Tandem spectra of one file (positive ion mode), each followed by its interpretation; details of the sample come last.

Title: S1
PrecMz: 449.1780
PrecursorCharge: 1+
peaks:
  287.125: 100  # C15H20NaO4+
  449.179: 28  # precursor
  288.128: 13
-> C21H30NaO9+; most likely C21H30O9 as [M+Na]+. No structure assigned. Estimated probability 0.93. RT 3.8 min.

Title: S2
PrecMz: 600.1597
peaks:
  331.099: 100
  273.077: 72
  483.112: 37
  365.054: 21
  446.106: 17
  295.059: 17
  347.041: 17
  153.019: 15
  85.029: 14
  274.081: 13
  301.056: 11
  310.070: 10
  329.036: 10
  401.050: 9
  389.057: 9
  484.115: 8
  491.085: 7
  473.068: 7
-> Unassigned. RT 3.9 min.

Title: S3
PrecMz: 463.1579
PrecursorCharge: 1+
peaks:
  463.158: 100  # precursor
  283.094: 34  # C15H16NaO4+
  301.105: 10  # C15H18NaO5+
  284.097: 8
  302.107: 2
-> C21H28NaO10+; most likely C21H28O10 as [M+Na]+. No structure assigned. Estimated probability 0.97. RT 4.0 min.
Structure candidates for C21H28O10 [M+Na]+, most likely first: COc1ccc2ccc(=O)oc2c1CC(O)C(C)(C)OC1OC(CO)C(O)C(O)C1O 0.18 | something else 0.82

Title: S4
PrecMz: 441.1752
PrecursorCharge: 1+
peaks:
  189.054: 100  # C11H9O3+
  261.112: 34  # C15H17O4+
  261.147: 25  # C16H21O3+
  243.101: 24  # C15H15O3+
  190.059: 11
  262.119: 5
  131.052: 5
-> C21H29O10+; most likely C21H28O10 as [M+H]+. No structure assigned. Estimated probability 0.98. RT 4.1 min.
Structure candidates for C21H28O10 [M+H]+, most likely first: COc1ccc2ccc(=O)oc2c1CC(O)C(C)(C)OC1OC(CO)C(O)C(O)C1O 0.33 | something else 0.67

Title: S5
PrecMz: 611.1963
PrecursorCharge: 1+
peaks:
  303.086: 100  # C16H15O6+
  153.018: 21  # C7H5O4+
  304.091: 18
  177.054: 11  # C10H9O3+
  301.070: 8  # C16H13O6+
  195.027: 7  # C9H7O5+
-> Level 2: Hesperidin | C28H34O15 | [M+H]+ | COc1ccc(C2CC(=O)c3c(O)cc(OC4OC(COC5OC(C)C(O)C(O)C5O)C(O)C(O)C4O)cc3O2)cc1O Alternative with the same formula: Neohesperidin (COc1ccc(C2CC(=O)c3c(O)cc(OC4OC(CO)C(O)C(O)C4OC4OC(C)C(O)C(O)C4O)cc3O2)cc1O). Compound class: Phenylpropanoids and polyketides > Flavonoids. RT 4.1 min.

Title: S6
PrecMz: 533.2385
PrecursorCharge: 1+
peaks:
  161.060: 100  # C10H9O2+
  367.188: 26  # C23H27O4+
  243.100: 25  # C15H15O3+
  369.208: 25
  205.048: 20  # C11H9O4+
  215.103: 19
  185.095: 19  # C13H13O+
  175.077: 18
  187.073: 18
  411.214: 18  # C25H31O5+
  515.226: 18  # C28H35O9+
  199.111: 18  # C14H15O+
  133.063: 18
  225.093: 17
  237.125: 17  # C17H17O+
  321.187: 17
  135.080: 16  # C9H11O+
  349.177: 16  # C23H25O3+
-> C28H37O10+; most likely C28H36O10 as [M+H]+. No structure assigned. Estimated probability 0.95. RT 4.3 min.
Structure candidates for C28H36O10 [M+H]+, most likely first: Nomilinic acid, CC(=O)OC(CC(=O)O)C1(C)C(C(C)(C)O)CC(=O)C2(C)C1CCC1(C)C(c3ccoc3)OC(=O)C3OC312 0.48 | CC(=O)OC(C)(C)C1C(=O)CC2(C)C(CCC3(C)C(c4ccoc4)OC(=O)C4OC432)C1(C)C(O)CC(=O)O 0.06 | CC(=O)OC1CC2C(C)(C)OC(=O)CC(O)C2(C)C2C(O)CC3(C)C(c4ccoc4)OC(=O)C4OC43C12C 0.05 | something else 0.41

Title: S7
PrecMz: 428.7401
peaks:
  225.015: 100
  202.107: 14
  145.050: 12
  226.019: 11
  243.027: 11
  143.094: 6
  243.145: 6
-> Not annotated. RT 4.4 min.

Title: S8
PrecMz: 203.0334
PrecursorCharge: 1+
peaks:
  147.044: 100  # C9H7O2+
  203.033: 27  # precursor
  91.054: 18
  131.048: 18  # C9H7O+
  119.049: 13  # C8H7O+
  159.043: 9  # C10H7O2+
  148.047: 8
-> Composition C11H7O4+; not identified further. Class: Coumarins and derivatives. Estimated probability 1.00. RT 4.4 min.

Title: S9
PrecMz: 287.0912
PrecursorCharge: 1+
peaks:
  153.018: 100  # C7H5O4+
  161.059: 17  # C10H9O2+
  133.063: 13
  154.022: 6
  171.027: 6
  287.092: 4  # precursor
-> [M+H]+ of isosakuranetin (C16H14O5); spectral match. COc1ccc(C2CC(=O)c3c(O)cc(O)cc3O2)cc1. Compound class: Phenylpropanoids and polyketides / Flavonoids. RT 4.6 min.

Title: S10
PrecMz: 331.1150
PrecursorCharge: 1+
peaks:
  331.116: 100  # precursor
  189.054: 11  # C11H9O3+
  175.039: 8  # C10H7O3+
  163.034: 4
  213.056: 3
  313.094: 3
-> Composition C16H20NaO6+; not identified further. Estimated probability 0.93. RT 4.6 min.

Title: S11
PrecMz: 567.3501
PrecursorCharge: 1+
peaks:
  355.198: 100  # C16H27N4O5+
  242.113: 83  # C10H16N3O4+
  327.202: 79  # C15H27N4O4+
  454.265: 52  # C21H36N5O6+
  567.351: 32  # precursor
  426.270: 27  # C20H36N5O5+
  224.101: 27
  539.353: 20  # C26H47N6O6+
  356.201: 18
  455.268: 16
  328.205: 16
  243.115: 15
  185.092: 15  # C8H13N2O3+
  468.282: 11  # C22H38N5O6+
  157.097: 10  # C7H13N2O2+
  258.142: 9
  440.290: 9  # C26H38N3O3+
  357.211: 8  # C16H29N4O5+
-> C27H47N6O7+; most likely C27H46N6O7 as [M+H]+. No structure assigned. Class: Carboxylic acids and derivatives. Estimated probability 1.00. RT 4.7 min.
Structure candidates for C27H46N6O7 [M+H]+, most likely first: Cyclo(glycylleucylvalylleucylprolylseryl), CC(C)CC1N=C(O)C(C(C)C)N=C(O)C(CC(C)C)N=C(O)CN=C(O)C(CO)N=C(O)C2CCCN2C1=O 0.09 | CCC(C)C1NC(=O)CNC(=O)C(CO)NC(=O)C2CCCN2C(=O)C(C(C)CC)NC(=O)C(C(C)C)NC1=O (in silico) 0.06 | something else 0.85

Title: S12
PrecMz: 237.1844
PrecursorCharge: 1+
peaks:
  163.111: 100  # C11H15O+
  149.095: 100  # C10H13O+
  219.174: 78  # C15H23O+
  189.127: 46  # C13H17O+
  123.117: 38  # C9H15+
  135.080: 33  # C9H11O+
  111.081: 27  # C7H11O+
  204.149: 26  # C14H20O+•
  145.100: 22
  161.095: 21
  121.065: 20  # C8H9O+
  121.100: 18
  161.133: 18  # C12H17+
  107.086: 17  # C8H11+
  176.118: 15  # C12H16O+•
  93.070: 14  # C7H9+
  119.086: 13  # C9H11+
  135.115: 13
-> C15H25O2+; most likely C15H24O2 as [M+H]+. No structure assigned. Class: Prenol lipids. Estimated probability 0.96. RT 4.8 min.

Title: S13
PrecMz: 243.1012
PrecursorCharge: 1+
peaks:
  131.049: 100  # C9H7O+
  189.054: 41  # C11H9O3+
  159.043: 21  # C10H7O2+
  213.053: 17  # C13H9O3+
  115.053: 15  # C9H7+
  173.059: 12  # C11H9O2+
  145.064: 12  # C10H9O+
  103.054: 12  # C8H7+
  117.071: 11
  199.038: 10  # C12H7O3+
  128.060: 9
  175.038: 9  # C10H7O3+
  129.069: 8  # C10H9+
  187.039: 8  # C11H7O3+
  201.052: 7
  185.059: 7  # C12H9O2+
  203.071: 7
  132.053: 7
-> Composition C15H15O3+; not identified further. Class: Coumarins and derivatives. Estimated probability 1.00. RT 4.9 min.

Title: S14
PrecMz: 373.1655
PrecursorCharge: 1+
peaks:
  229.049: 100  # C13H9O4+
  215.033: 75  # C12H7O4+
  203.033: 43  # C11H7O4+
  281.079: 16
  135.118: 14
  187.038: 14  # C11H7O3+
  230.052: 14
  153.127: 10  # C10H17O+
  269.086: 10
  216.036: 9
  255.060: 8
  241.087: 7
  159.042: 5
  131.003: 5
  257.081: 5  # C15H13O4+
-> C21H25O6+; most likely C21H24O6 as [M+H]+. No structure assigned. Estimated probability 0.96. RT 5.0 min.
Structure candidates for C21H24O6 [M+H]+, most likely first: CC(=CCOc1c2occc2cc2ccc(=O)oc12)CCC(O)C(C)(C)O 0.26 | 6',7'-Dihydroxybergamottin, CC(=CCOc1c2ccoc2cc2oc(=O)ccc12)CCC(O)C(C)(C)O 0.23 | something else 0.51

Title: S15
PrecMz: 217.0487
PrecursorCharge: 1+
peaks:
  202.025: 100  # C11H6O4+•
  174.031: 30  # C10H6O3+•
  217.049: 16  # precursor
  203.028: 11
  118.041: 6
  146.037: 5
  175.033: 5
-> Bergapten, C12H8O4, [M+H]+, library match (level 2). SMILES c1(=O)ccc2c(OC)c3ccoc3cc2o1 Ambiguous: Isobergaptene (COc1cc2occc2c2oc(=O)ccc12) fits too. Class: Phenylpropanoids and polyketides > Coumarins and derivatives. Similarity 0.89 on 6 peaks. RT 5.2 min.

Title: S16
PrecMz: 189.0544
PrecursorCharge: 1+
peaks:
  131.049: 100  # C9H7O+
  103.053: 52  # C8H7+
  189.054: 15  # precursor
  147.032: 10
  105.042: 10
  132.051: 7
  102.043: 7
  151.033: 6
-> Composition C11H9O3+; not identified further. Estimated probability 0.99. RT 5.4 min.
Structure candidates for C11H10O4 [M+H-H2O]+, most likely first: 8-(hydroxymethyl)-7-methoxy-2H-chromen-2-one, COc1ccc2ccc(=O)oc2c1CO 0.11 | something else 0.89

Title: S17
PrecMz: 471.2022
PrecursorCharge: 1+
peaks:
  161.059: 100  # C10H9O2+
  425.197: 70  # C25H29O6+
  426.198: 33
  471.204: 22  # precursor
  187.074: 21  # C12H11O2+
  213.089: 20  # C14H13O2+
  95.012: 19  # C5H3O2+
  205.048: 16  # C11H9O4+
  427.210: 15  # C25H31O6+
  133.064: 14  # C9H9O+
  367.193: 14
  175.111: 12  # C12H15O+
  197.097: 11  # C14H13O+
  162.061: 11
  409.208: 11
  177.055: 11  # C10H9O3+
  365.174: 11  # C23H25O4+
  105.070: 10  # C8H9+
-> [M+H]+ of C26H30O8: Limonin, CC1(C)OC2CC(=O)OCC23C1CC(=O)C1(C)C3CCC2(C)C(c3ccoc3)OC(=O)C3OC321, or an isomer much like it. Estimated probability 0.97. RT 5.5 min.
Structure candidates for C26H30O8 [M+H]+, most likely first: Limonin, CC1(C)OC2CC(=O)OCC23C1CC(=O)C1(C)C3CCC2(C)C(c3ccoc3)OC(=O)C3OC321 0.42 | something else 0.58

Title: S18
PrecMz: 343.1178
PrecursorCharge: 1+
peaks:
  313.071: 100  # C17H13O6+
  343.117: 54  # precursor
  299.090: 28  # C17H15O5+
  282.088: 26  # C17H14O4+•
  297.075: 26  # C17H13O5+
  327.086: 25  # C18H15O6+
  285.075: 20  # C16H13O5+
  314.075: 19
  328.093: 17  # C18H16O6+•
  309.076: 17  # C18H13O5+
  310.083: 12  # C18H14O5+•
  281.080: 11  # C17H13O4+
  311.090: 11  # C18H15O5+
  283.091: 5
  300.093: 5
  298.079: 4
-> Neutral formula C19H18O6 ([M+H]+); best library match Scutellarein tetramethyl ether, SMILES COc1ccc(-c2cc(=O)c3c(OC)c(OC)c(OC)cc3o2)cc1. Compound class: Phenylpropanoids and polyketides > Flavonoids. RT 5.8 min.

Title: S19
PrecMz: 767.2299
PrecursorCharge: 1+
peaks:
  395.108: 100  # C20H20NaO7+
  396.113: 24
  380.087: 16
  644.008: 8
  365.061: 7
  145.049: 5  # C6H9O4+
-> Composition C40H40NaO14+; not identified further. Class: Flavonoids. Estimated probability 1.00. RT 6.1 min.

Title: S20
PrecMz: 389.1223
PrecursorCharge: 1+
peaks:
  359.076: 100  # C18H15O8+
  389.124: 55  # precursor
  341.067: 23  # C18H13O7+
  360.080: 17
  374.096: 10  # C19H18O8+•
  344.054: 6
  342.064: 5
  131.002: 4
  197.007: 4  # C8H5O6+
  163.075: 4  # C10H11O2+
-> [M+H]+, C20H20O8, COc1ccc(-c2cc(=O)c3c(O)c(OC)c(OC)c(OC)c3o2)cc1OC, 5-Demethylnobiletin [level 2]. Compound class: Flavonoids. RT 6.3 min.

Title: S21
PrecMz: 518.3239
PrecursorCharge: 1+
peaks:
  184.073: 100  # C5H15NO4P+
  104.107: 20  # C5H14NO+
  518.324: 19  # precursor
  185.075: 9
  124.999: 5  # C2H6O4P+
-> Level 3: LPC 18:3 | C26H48NO7P | [M+H]+. RT 6.5 min.

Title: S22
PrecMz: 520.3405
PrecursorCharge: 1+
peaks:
  184.073: 100  # C5H15NO4P+
  104.107: 23  # C5H14NO+
  520.340: 17  # precursor
  125.000: 9  # C2H6O4P+
  185.076: 7
-> LPC 18:2, C26H50NO7P, [M+H]+; lysophosphatidylcholine by its class-specific fragments. RT 6.8 min.

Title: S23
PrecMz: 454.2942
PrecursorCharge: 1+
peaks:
  313.273: 100  # C19H37O3+
  282.280: 18
  314.278: 13
  239.240: 7
  451.232: 5
-> lysophosphatidylethanolamine; LPE 16:0; C21H44NO7P; [M+H]+. RT 7.0 min.

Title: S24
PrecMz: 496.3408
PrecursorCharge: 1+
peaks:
  184.073: 100  # C5H15NO4P+
  104.107: 19  # C5H14NO+
  496.339: 18  # precursor
  124.999: 10  # C2H6O4P+
  185.077: 8
  313.275: 6
  86.097: 4  # C5H12N+
  478.330: 4  # C24H49NO6P+
-> [M+H]+ of LPC 16:0, C24H50NO7P (rule-based lipid annotation). RT 7.0 min.

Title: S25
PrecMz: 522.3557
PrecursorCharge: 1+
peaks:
  184.073: 100  # C5H15NO4P+
  522.354: 22  # precursor
  104.107: 21  # C5H14NO+
  185.076: 8
  125.000: 5  # C2H6O4P+
  86.097: 4
-> Level 3: LPC 18:1 | C26H52NO7P | [M+H]+. Double-bond position and branching are not determined. RT 7.2 min.

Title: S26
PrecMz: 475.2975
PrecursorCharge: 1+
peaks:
  307.109: 100  # C16H20O4P+
  363.172: 83  # C20H28O4P+
  251.046: 78  # C12H12O4P+
  308.114: 24
  364.176: 19
  252.049: 13
  365.181: 6
  419.240: 5
-> C28H44O4P+; most likely C28H43O4P as [M+H]+. No structure assigned. Class: Organic phosphoric acids and derivatives. Estimated probability 0.90. RT 8.2 min.
Structure candidates for C28H43O4P [M+H]+, most likely first: bis(2,4-ditert-butylphenyl) hydrogen phosphate, CC(C)(C)c1ccc(OP(=O)(O)Oc2ccc(C(C)(C)C)cc2C(C)(C)C)c(C(C)(C)C)c1 0.30 | bis(2,6-ditert-butylphenyl) hydrogen phosphate, CC(C)(C)c1cccc(C(C)(C)C)c1OP(=O)(O)Oc1c(C(C)(C)C)cccc1C(C)(C)C 0.07 | CC(C)(C)CC(C)(C)c1ccc(OP(=O)(O)Oc2ccc(C(C)(C)CC(C)(C)C)cc2)cc1 0.04 | bis(3,5-ditert-butylphenyl) hydrogen phosphate, CC(C)(C)c1cc(OP(=O)(O)Oc2cc(C(C)(C)C)cc(C(C)(C)C)c2)cc(C(C)(C)C)c1 0.03 | something else 0.56

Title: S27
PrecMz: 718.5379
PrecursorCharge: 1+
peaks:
  577.519: 100  # C37H69O4+
  578.524: 42
  184.072: 11  # C5H15NO4P+
  579.529: 7
  239.236: 7  # C16H31O+
  308.295: 6  # C20H38NO+
  265.254: 5
-> Composition C39H77NO8P+; not identified further. Class: Glycerophospholipids. Estimated probability 1.00. RT 8.9 min.

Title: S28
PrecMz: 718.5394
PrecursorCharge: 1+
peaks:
  577.519: 100  # C37H69O4+
  578.522: 45
  184.072: 22  # C5H15NO4P+
  579.522: 9
  265.251: 6  # C18H33O+
  575.504: 5  # C37H67O4+
  313.274: 5  # C19H37O3+
  339.285: 5
  554.477: 4  # C33H64NO5+
-> Composition C39H77NO8P+; not identified further. Class: Glycerophospholipids. Estimated probability 1.00. RT 9.5 min.

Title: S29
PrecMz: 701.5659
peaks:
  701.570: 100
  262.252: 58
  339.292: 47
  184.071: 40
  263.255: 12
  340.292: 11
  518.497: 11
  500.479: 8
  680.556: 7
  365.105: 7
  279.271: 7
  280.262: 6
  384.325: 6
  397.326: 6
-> Not annotated. RT 10.1 min.

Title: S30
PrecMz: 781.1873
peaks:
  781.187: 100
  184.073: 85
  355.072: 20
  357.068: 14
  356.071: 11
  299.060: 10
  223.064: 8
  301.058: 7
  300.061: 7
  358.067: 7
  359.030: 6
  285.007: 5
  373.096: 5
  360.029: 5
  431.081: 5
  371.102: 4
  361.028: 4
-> Unassigned. RT 10.5 min.

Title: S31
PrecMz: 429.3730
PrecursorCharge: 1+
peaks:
  165.091: 100  # C10H13O2+
  177.091: 30  # C11H13O2+
  149.094: 20
  163.112: 19  # C11H15O+
  205.121: 17  # C13H17O2+
  191.107: 16  # C12H15O2+
  219.138: 12  # C14H19O2+
  166.094: 10
  429.373: 8  # precursor
  233.152: 7  # C15H21O2+
  135.080: 6  # C9H11O+
  173.134: 4
  135.117: 4  # C10H15+
  206.126: 4
  261.183: 4  # C17H25O2+
-> Composition C29H49O2+; not identified further. Class: Prenol lipids. Estimated probability 0.99. RT 10.6 min.
Structure candidates, most likely first: Cc1c(C)c2c(c(C)c1O)C=CC(C)(CCCC(C)CCCC(C)CCCC(C)C)O2 as [M+H]+ 0.12 | Tocopherylquinone, CC1=C(C)C(=O)C(CCC(C)(O)CCCC(C)CCCC(C)CCCC(C)C)=C(C)C1=O as [M+H-H2O]+ 0.09 | Cc1c(C)c2c(c(C)c1O)CCC(C)(CCCC(C)CCCC(C)CCCC(C)(C)O)O2 as [M+H-H2O]+ 0.04 | 13-hydroxy-alpha-tocopherol, Cc1c(C)c2c(c(C)c1O)CCC(C)(CCCC(C)CCCC(C)CCCC(C)CO)O2 as [M+H-H2O]+ 0.03 | something else 0.72

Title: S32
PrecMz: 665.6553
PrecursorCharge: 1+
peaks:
  381.384: 100  # C24H49N2O+
  383.400: 99  # C24H51N2O+
  647.643: 96  # C42H83N2O2+
  648.650: 45
  366.372: 27  # C24H48NO+
  384.401: 25
  382.391: 18
  364.356: 17  # C24H46NO+
  311.292: 15  # C20H39O2+
  100.111: 12  # C6H14N+
  649.647: 10
  117.136: 8
  663.466: 7
  365.363: 6
  495.264: 6
  312.295: 5
  283.261: 5  # C18H35O2+
  136.066: 4
-> C42H85N2O3+; most likely C42H84N2O3 as [M+H]+. No structure assigned. Class: Fatty Acyls. Estimated probability 0.99. RT 11.3 min.
Structure candidates for C42H84N2O3 [M+H]+, most likely first: CCCCCCCCCCCCCCCCCC(=O)NCCCCCCNC(=O)CCCCCCCCCCC(O)CCCCCC (in silico) 0.19 | something else 0.81

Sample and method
Source given for the study: food fermentation metagenome
Instrument: maXis
Preparation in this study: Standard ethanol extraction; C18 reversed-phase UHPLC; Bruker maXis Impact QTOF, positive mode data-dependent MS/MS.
Extract: ethanol
Method: C18 UHPLC, positive mode, maXis Impact
Beverage type: sparkling water
Material: sanpellegrino pompelmo
Title: GFOP - Food - Beverage - plate28 beverage
MassIVE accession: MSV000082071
